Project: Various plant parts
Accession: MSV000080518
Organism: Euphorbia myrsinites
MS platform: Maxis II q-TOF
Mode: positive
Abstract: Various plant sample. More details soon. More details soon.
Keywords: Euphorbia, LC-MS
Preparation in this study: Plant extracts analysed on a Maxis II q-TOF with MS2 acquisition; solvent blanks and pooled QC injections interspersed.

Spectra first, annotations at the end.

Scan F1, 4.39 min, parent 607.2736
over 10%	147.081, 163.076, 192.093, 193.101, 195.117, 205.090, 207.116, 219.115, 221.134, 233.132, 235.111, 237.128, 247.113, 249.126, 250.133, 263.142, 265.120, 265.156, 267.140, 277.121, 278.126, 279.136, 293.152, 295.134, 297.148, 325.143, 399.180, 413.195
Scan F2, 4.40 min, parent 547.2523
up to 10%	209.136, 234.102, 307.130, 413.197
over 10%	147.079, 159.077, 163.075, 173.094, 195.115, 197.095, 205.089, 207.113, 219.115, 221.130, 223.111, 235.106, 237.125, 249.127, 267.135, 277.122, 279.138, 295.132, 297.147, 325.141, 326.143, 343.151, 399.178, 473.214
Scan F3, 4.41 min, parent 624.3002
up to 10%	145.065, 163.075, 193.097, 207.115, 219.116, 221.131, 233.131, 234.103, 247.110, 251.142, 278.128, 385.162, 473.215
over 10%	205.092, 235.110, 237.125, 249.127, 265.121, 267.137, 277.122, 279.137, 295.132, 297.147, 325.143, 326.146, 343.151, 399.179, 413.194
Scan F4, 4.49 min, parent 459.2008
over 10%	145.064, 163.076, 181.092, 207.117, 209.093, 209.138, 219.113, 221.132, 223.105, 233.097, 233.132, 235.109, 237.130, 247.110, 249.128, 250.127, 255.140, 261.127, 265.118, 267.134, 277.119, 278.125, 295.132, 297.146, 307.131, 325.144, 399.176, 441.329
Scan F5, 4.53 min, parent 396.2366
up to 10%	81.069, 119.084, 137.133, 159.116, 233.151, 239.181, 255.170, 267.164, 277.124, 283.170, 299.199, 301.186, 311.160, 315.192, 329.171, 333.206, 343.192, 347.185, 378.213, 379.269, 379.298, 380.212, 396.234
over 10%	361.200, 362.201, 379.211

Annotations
F1 (607.2736): C31H43O12+; most likely C31H42O12 as [M+H]+. No structure assigned.
F2 (547.2523): The ion is C29H39O10+.
F3 (624.3002): C31H46NO12+; most likely C31H42O12 as [M+NH4]+. No structure assigned.
F4 (459.2008): No annotation.
F5 (396.2366): C21H34NO6+; most likely C21H30O6 as [M+NH4]+. No structure assigned.
